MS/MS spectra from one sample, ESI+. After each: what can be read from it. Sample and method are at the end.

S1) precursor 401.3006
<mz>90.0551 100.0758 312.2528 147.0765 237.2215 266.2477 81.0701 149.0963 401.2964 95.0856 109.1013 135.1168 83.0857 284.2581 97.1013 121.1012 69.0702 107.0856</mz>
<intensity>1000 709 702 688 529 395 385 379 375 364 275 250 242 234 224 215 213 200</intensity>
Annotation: Likely formula C21H40N2O5 ([M+H]+, ion C21H41N2O5+). Class: Carboxylic acids and derivatives. (p = 0.98). Retention 5.2 min.
Candidates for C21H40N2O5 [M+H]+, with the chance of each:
  CCCCCCCCCCCCCC(O)CC(=O)NCC(=O)NC(C)C(=O)O (in silico), p=0.20
  CCCCCCCCCCCCCC(O)CC(=O)NC(C)C(=O)NCC(=O)O (in silico), p=0.03
  something else, p=0.77
Annotated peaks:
  312.2528 C18H34NO3+ loss of C3H7NO2
  284.2581 C17H34NO2+
  266.2477 C17H32NO+
  237.2215 C16H29O+
  149.0963 C10H13O+
  147.0765 C5H11N2O3+
  109.1013 C8H13+
  107.0856 C8H11+
  100.0758 C5H10NO+
  97.1013 C7H13+
  95.0856 C7H11+
  90.0551 C3H8NO2+
  83.0857 C6H11+
  81.0701 C6H9+
  69.0702 C5H9+

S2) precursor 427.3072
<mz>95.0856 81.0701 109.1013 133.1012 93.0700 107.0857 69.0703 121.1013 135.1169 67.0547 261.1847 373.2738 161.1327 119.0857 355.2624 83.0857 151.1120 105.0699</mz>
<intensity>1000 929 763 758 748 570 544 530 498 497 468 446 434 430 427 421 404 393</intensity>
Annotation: Ion formula probably C24H43O6+. This ion alone may not settle the call. (p = 0.59). Retention 5.1 min.
Annotated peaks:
  373.2738 C24H37O3+ loss of 3 H2O
  355.2624 C24H35O2+ loss of H8O4
  161.1327 C12H17+
  151.1120 C10H15O+
  119.0857 C9H11+
  109.1013 C8H13+
  107.0857 C8H11+
  105.0699 C8H9+
  95.0856 C7H11+
  93.0700 C7H9+
  83.0857 C6H11+
  81.0701 C6H9+
  69.0703 C5H9+
  67.0547 C5H7+

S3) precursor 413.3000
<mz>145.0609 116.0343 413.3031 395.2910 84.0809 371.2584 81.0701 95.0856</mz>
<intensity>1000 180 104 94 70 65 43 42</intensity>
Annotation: Composition C22H41N2O5+; not identified further. Class: Carboxylic acids and derivatives. (p = 0.99). Retention 5.2 min.
Annotated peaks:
  413.3031 C22H41N2O5+ (precursor)
  395.2910 C22H39N2O4+ loss of H2O
  145.0609 C5H9N2O3+
  116.0343 C4H6NO3+
  95.0856 C7H11+
  84.0809 C5H10N+
  81.0701 C6H9+

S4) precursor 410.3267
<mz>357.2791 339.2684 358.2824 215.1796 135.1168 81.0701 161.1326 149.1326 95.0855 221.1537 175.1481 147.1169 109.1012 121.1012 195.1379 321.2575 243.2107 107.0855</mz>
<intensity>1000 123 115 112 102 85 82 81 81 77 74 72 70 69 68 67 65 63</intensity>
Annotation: [M+NH4]+, C24H40O4, C1CC(O)CC2CCC3C(CC(O)C4(C)C(C(C)CCC(=O)O)CCC34)C12C, Deoxycholic acid [level 2] Ambiguous: ChenoDeoxyCholic acid (CC(CCC(=O)O)C1CCC2C3C(O)CC4CC(O)CCC4(C)C3CCC12C) fits too. Compound class: Lipids and lipid-like molecules / Steroids and steroid derivatives. Retention 4.9 min.
Annotated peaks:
  357.2791 C24H37O2+ loss of 2 H2O + NH3
  339.2684 C24H35O+ loss of H9NO3
  321.2575 C24H33+ loss of H11NO4
  221.1537 C14H21O2+
  215.1796 C16H23+
  195.1379 C12H19O2+
  175.1481 C13H19+
  161.1326 C12H17+
  149.1326 C11H17+
  147.1169 C11H15+
  109.1012 C8H13+
  107.0855 C8H11+
  95.0855 C7H11+
  81.0701 C6H9+

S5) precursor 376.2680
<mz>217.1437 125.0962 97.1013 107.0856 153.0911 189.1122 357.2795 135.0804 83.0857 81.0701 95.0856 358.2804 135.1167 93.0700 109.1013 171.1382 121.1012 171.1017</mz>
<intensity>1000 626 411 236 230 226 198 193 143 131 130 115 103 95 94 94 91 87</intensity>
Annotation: Likely formula C19H34O6 ([M+NH4]+, ion C19H38NO6+). (p = 0.93). Retention 5.1 min.
Candidates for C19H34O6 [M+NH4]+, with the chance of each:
  CCOC(=O)CCCCCCCC(=O)OCCCCCCCC(=O)O (in silico), p=0.17
  CCOC(=O)CCCCCCCOC(=O)CCCCCCCC(=O)O (in silico), p=0.03
  something else, p=0.80
Annotated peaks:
  217.1437 C11H21O4+
  189.1122 C9H17O4+
  171.1382 C10H19O2+
  171.1017 C9H15O3+
  153.0911 C9H13O2+
  135.0804 C9H11O+
  125.0962 C8H13O+
  109.1013 C8H13+
  107.0856 C8H11+
  97.1013 C7H13+
  95.0856 C7H11+
  93.0700 C7H9+
  83.0857 C6H11+
  81.0701 C6H9+

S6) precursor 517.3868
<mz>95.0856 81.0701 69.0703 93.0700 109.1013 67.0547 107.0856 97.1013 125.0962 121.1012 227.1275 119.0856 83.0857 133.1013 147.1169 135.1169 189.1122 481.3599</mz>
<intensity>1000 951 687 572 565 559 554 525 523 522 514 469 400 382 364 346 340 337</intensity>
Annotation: Level 3: related to the [M+H-H2O]+ ion of Panaxatriol, CC1(C)CCCC(C)(C2CCC3(C)C2C(O)CC2C4(C)CCC(O)C(C)(C)C4C(O)CC23C)O1, with +C2H2O2 (+58.0055 Da). Ion formula C32H53O5+. The scaffold is a hypothesis. Retention 5.3 min.
Annotated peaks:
  147.1169 C11H15+
  119.0856 C9H11+
  109.1013 C8H13+
  107.0856 C8H11+
  95.0856 C7H11+
  93.0700 C7H9+
  83.0857 C6H11+
  81.0701 C6H9+
  69.0703 C5H9+
  67.0547 C5H7+

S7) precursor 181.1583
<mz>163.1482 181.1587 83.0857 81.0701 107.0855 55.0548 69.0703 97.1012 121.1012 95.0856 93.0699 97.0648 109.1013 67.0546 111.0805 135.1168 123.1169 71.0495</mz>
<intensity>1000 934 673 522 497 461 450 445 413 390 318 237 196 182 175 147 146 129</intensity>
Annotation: Composition C12H21O+; not identified further. (p = 1.00). Retention 5.4 min.
Annotated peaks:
  181.1587 C12H21O+ (precursor)
  163.1482 C12H19+ loss of H2O
  123.1169 C9H15+ loss of C3H6O
  111.0805 C7H11O+ loss of C5H10
  109.1013 C8H13+ loss of C4H8O
  107.0855 C8H11+ loss of C4H10O
  97.1012 C7H13+ loss of C5H8O
  97.0648 C6H9O+ loss of C6H12
  95.0856 C7H11+ loss of C5H10O
  93.0699 C7H9+ loss of C5H12O
  83.0857 C6H11+ loss of C6H10O
  81.0701 C6H9+
  71.0495 C4H7O+
  69.0703 C5H9+
  67.0546 C5H7+
  55.0548 C4H7+

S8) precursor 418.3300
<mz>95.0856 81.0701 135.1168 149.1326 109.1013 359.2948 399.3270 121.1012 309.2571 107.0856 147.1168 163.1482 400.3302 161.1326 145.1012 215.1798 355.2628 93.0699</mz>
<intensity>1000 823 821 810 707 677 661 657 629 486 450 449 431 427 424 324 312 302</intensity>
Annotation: Composition C26H44NO3+; not identified further. (p = 0.98). Retention 5.4 min.
Annotated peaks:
  359.2948 C24H39O2+ loss of C2H5NO
  355.2628 C24H35O2+ loss of C2H9NO
  309.2571 C23H33+
  215.1798 C16H23+
  163.1482 C12H19+
  161.1326 C12H17+
  149.1326 C11H17+
  147.1168 C11H15+
  145.1012 C11H13+
  109.1013 C8H13+
  107.0856 C8H11+
  95.0856 C7H11+
  93.0699 C7H9+
  81.0701 C6H9+

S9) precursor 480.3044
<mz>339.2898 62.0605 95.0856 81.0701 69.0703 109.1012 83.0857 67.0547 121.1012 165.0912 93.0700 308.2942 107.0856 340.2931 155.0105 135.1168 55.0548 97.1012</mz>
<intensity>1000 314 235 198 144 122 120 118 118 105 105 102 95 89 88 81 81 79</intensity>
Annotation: Likely formula C23H46NO7P ([M+H]+, ion C23H47NO7P+). Class: Glycerophospholipids. (p = 0.95). Retention 5.2 min.
Annotated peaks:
  339.2898 C21H39O3+
  308.2942 C20H38NO+
  165.0912 C10H13O2+
  155.0105 C3H8O5P+
  109.1012 C8H13+
  107.0856 C8H11+
  97.1012 C7H13+
  95.0856 C7H11+
  93.0700 C7H9+
  83.0857 C6H11+
  81.0701 C6H9+
  69.0703 C5H9+
  67.0547 C5H7+
  62.0605 C2H8NO+
  55.0548 C4H7+

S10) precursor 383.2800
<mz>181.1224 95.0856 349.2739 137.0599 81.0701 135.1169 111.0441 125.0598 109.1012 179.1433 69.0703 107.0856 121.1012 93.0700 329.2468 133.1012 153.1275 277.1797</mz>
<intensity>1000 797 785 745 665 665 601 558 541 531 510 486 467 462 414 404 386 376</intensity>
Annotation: Likely formula C22H38O5 ([M+H]+, ion C22H39O5+). (p = 0.83). Retention 5.3 min.
Annotated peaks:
  329.2468 C22H33O2+ loss of 3 H2O
  181.1224 C11H17O2+
  179.1433 C12H19O+
  153.1275 C10H17O+
  137.0599 C8H9O2+
  125.0598 C7H9O2+
  111.0441 C6H7O2+
  109.1012 C8H13+
  107.0856 C8H11+
  95.0856 C7H11+
  93.0700 C7H9+
  81.0701 C6H9+
  69.0703 C5H9+

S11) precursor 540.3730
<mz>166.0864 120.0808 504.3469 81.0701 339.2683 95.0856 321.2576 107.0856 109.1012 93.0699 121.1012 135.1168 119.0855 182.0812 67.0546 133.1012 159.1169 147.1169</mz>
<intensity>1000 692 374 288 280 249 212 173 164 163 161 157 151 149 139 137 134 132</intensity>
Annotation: [M+H]+ of C33H49NO5: Phenylalanine conjugated chenodeoxycholic acid, CC(CCC(=O)NC(Cc1ccccc1)C(=O)O)C1CCC2C3C(O)CC4CC(O)CCC4(C)C3CCC12C, or an isomer much like it. (p = 0.91). Retention 5.1 min.
Candidates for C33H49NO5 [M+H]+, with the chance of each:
  Phe-DCA, CC(CCC(=O)NC(Cc1ccccc1)C(=O)O)C1CCC2C3CCC4CC(O)CCC4(C)C3CC(O)C12C, p=0.09
  Phenylalanine conjugated chenodeoxycholic acid, CC(CCC(=O)NC(Cc1ccccc1)C(=O)O)C1CCC2C3C(O)CC4CC(O)CCC4(C)C3CCC12C, p=0.07
  something else, p=0.84
Annotated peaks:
  504.3469 C33H46NO3+ loss of 2 H2O
  339.2683 C24H35O+
  321.2576 C24H33+
  182.0812 C9H12NO3+
  166.0864 C9H12NO2+
  159.1169 C12H15+
  147.1169 C11H15+
  120.0808 C8H10N+
  119.0855 C9H11+
  109.1012 C8H13+
  107.0856 C8H11+
  95.0856 C7H11+
  93.0699 C7H9+
  81.0701 C6H9+
  67.0546 C5H7+

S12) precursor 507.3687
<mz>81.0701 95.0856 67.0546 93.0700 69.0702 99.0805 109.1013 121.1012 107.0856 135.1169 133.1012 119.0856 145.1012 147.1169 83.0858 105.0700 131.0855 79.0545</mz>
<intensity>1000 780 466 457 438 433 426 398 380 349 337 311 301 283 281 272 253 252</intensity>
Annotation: Level 3: related to the [M+H]+ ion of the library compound, CC(C(O)C=CC(C)(C)O)C1CCC2(C)C3C(=O)C=C4C(CCC(O)C4(C)C)C3(C)CCC12C, with +H2O2 (+34.0055 Da). So [M+H]+ of C30H50O6. Treat the relationship as a lead only. Retention 5.2 min.
Annotated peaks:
  147.1169 C11H15+
  145.1012 C11H13+
  131.0855 C10H11+
  119.0856 C9H11+
  109.1013 C8H13+
  107.0856 C8H11+
  105.0700 C8H9+
  95.0856 C7H11+
  93.0700 C7H9+
  83.0858 C6H11+
  81.0701 C6H9+
  79.0545 C6H7+
  69.0702 C5H9+
  67.0546 C5H7+

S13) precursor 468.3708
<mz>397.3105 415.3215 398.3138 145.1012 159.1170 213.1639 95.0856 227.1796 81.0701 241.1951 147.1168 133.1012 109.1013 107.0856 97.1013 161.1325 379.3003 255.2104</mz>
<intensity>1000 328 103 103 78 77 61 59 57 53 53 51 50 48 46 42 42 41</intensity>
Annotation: [M+NH4]+ of trihydroxycholestanoic acid (C27H46O5); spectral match. CC(CCCC(C)C1CCC2C3C(O)CC4CC(O)CCC4(C)C3CC(O)C12C)C(=O)O. (Steroids and steroid derivatives). Retention 5.0 min.
Annotated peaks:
  415.3215 C27H43O3+ loss of 2 H2O + NH3
  397.3105 C27H41O2+ loss of H9NO3
  379.3003 C27H39O+ loss of H11NO4
  255.2104 C19H27+
  241.1951 C18H25+
  227.1796 C17H23+
  213.1639 C16H21+
  161.1325 C12H17+
  159.1170 C12H15+
  147.1168 C11H15+
  145.1012 C11H13+
  109.1013 C8H13+
  107.0856 C8H11+
  97.1013 C7H13+
  95.0856 C7H11+
  81.0701 C6H9+

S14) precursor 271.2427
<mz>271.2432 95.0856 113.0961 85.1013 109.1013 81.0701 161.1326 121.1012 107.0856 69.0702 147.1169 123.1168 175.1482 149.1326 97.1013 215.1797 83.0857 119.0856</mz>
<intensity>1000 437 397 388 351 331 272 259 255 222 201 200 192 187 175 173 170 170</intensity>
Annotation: Composition C20H31+; not identified further. (p = 1.00). Retention 5.2 min.
Annotated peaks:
  271.2432 C20H31+ (precursor)
  215.1797 C16H23+ loss of C4H8
  175.1482 C13H19+ loss of C7H12
  161.1326 C12H17+
  149.1326 C11H17+
  147.1169 C11H15+
  123.1168 C9H15+
  119.0856 C9H11+
  109.1013 C8H13+
  107.0856 C8H11+
  97.1013 C7H13+
  95.0856 C7H11+
  85.1013 C6H13+
  83.0857 C6H11+
  81.0701 C6H9+
  69.0702 C5H9+

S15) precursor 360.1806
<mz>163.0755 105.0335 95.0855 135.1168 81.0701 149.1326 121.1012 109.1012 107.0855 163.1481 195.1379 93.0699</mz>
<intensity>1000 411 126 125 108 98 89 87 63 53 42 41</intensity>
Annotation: Likely formula C20H22O5 ([M+NH4]+, ion C20H26NO5+). Class: Benzene and substituted derivatives. (p = 0.96). Retention 5.3 min.
Candidates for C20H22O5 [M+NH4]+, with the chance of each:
  Di(propylene glycol) dibenzoate, CC(COCC(C)OC(=O)c1ccccc1)OC(=O)c1ccccc1, p=0.30
  2-(2-benzoyloxypropoxy)propyl benzoate, CC(COC(=O)c1ccccc1)OCC(C)OC(=O)c1ccccc1, p=0.15
  2-(1-benzoyloxypropan-2-yloxy)propyl benzoate, CC(COC(=O)c1ccccc1)OC(C)COC(=O)c1ccccc1, p=0.06
  3-(3-benzoyloxypropoxy)propyl benzoate, O=C(OCCCOCCCOC(=O)c1ccccc1)c1ccccc1, p=0.05
  something else, p=0.44
Annotated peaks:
  195.1379 C12H19O2+
  163.1481 C12H19+
  163.0755 C10H11O2+
  149.1326 C11H17+
  109.1012 C8H13+
  107.0855 C8H11+
  105.0335 C7H5O+
  95.0855 C7H11+
  93.0699 C7H9+
  81.0701 C6H9+

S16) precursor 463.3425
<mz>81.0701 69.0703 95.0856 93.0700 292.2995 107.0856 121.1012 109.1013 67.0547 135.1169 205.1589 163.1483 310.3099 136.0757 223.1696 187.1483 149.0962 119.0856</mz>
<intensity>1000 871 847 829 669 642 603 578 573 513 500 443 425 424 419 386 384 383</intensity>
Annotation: Composition C28H47O5+; not identified further. (p = 0.95). Retention 5.2 min.
Annotated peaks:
  223.1696 C14H23O2+
  205.1589 C14H21O+
  187.1483 C14H19+
  163.1483 C12H19+
  149.0962 C10H13O+
  119.0856 C9H11+
  109.1013 C8H13+
  107.0856 C8H11+
  95.0856 C7H11+
  93.0700 C7H9+
  81.0701 C6H9+
  69.0703 C5H9+
  67.0547 C5H7+

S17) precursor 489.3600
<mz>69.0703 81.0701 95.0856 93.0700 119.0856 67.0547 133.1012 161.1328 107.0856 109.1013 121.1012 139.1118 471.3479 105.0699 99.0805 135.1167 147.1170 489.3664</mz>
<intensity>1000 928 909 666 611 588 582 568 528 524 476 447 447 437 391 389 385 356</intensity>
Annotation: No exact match. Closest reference: a known compound, CC(C(O)C=CC(C)(C)O)C1CCC2(C)C3C(=O)C=C4C(CCC(O)C4(C)C)C3(C)CCC12C ([M+H]+ 473.3625), shifted by +15.9949 (+O). Ion C30H49O5+, neutral C30H48O5. Reads as an extra oxygen (hydroxylated or oxidized form). Treat the relationship as a lead only. Retention 5.2 min.
Annotated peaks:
  161.1328 C12H17+
  147.1170 C11H15+
  139.1118 C9H15O+
  119.0856 C9H11+
  109.1013 C8H13+
  107.0856 C8H11+
  105.0699 C8H9+
  99.0805 C6H11O+
  95.0856 C7H11+
  93.0700 C7H9+
  81.0701 C6H9+
  69.0703 C5H9+
  67.0547 C5H7+

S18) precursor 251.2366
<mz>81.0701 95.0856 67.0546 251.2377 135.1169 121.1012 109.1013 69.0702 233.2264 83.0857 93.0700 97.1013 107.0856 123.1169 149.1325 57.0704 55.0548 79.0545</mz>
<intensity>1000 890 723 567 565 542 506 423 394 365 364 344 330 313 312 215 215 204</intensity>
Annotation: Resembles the [M+H-H2O]+ spectrum of FA 18:1 (m/z 265.2526); the precursor differs by -CH2. That gives C17H31O+. The link is tentative. Retention 5.3 min.
Annotated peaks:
  251.2377 C17H31O+ (precursor)
  233.2264 C17H29+ loss of H2O
  149.1325 C11H17+
  123.1169 C9H15+
  109.1013 C8H13+
  107.0856 C8H11+
  97.1013 C7H13+
  95.0856 C7H11+
  93.0700 C7H9+
  83.0857 C6H11+
  81.0701 C6H9+
  79.0545 C6H7+
  69.0702 C5H9+
  67.0546 C5H7+
  57.0704 C4H9+
  55.0548 C4H7+

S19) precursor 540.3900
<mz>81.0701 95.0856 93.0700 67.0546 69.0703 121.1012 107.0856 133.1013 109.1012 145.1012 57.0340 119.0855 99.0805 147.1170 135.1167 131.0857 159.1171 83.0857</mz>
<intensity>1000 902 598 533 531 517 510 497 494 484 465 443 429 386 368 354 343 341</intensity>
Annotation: Likely formula C30H50O7 ([M+NH4]+, ion C30H54NO7+). (p = 0.92). Retention 5.0 min.
Annotated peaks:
  159.1171 C12H15+
  147.1170 C11H15+
  145.1012 C11H13+
  131.0857 C10H11+
  119.0855 C9H11+
  109.1012 C8H13+
  107.0856 C8H11+
  99.0805 C6H11O+
  95.0856 C7H11+
  93.0700 C7H9+
  83.0857 C6H11+
  81.0701 C6H9+
  69.0703 C5H9+
  67.0546 C5H7+
  57.0340 C3H5O+

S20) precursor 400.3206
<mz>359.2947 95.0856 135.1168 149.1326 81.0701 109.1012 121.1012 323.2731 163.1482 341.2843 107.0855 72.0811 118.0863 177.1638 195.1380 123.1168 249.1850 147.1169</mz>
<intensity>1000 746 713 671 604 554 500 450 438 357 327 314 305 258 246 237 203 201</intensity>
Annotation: Level 3: related to the [M+H]+ ion of a known compound, CC(CCC(=O)O)C1CCC2C3CCC4CC(NCC(=O)O)CCC4(C)C3CCC12C, with -H2O2 (-34.0055 Da). That gives C26H41NO2 ([M+H]+). Probably H2O2 fewer; the site is not known. The scaffold is a hypothesis. Retention 5.4 min.
Annotated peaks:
  359.2947 C24H39O2+ loss of C2H3N
  341.2843 C24H37O+ loss of C2H5NO
  323.2731 C24H35+ loss of C2H7NO2
  249.1850 C16H25O2+
  195.1380 C12H19O2+
  177.1638 C13H21+
  163.1482 C12H19+
  149.1326 C11H17+
  147.1169 C11H15+
  123.1168 C9H15+
  109.1012 C8H13+
  107.0855 C8H11+
  95.0856 C7H11+
  81.0701 C6H9+

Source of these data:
Species: Homo sapiens
MS platform: Q Exactive
Clinical group: healthy
Extract: ethanol-water (9:1)
Material: feces
Method: C18 positive ESI, Q Exactive
Title: Amerindians UrbanizationGradient
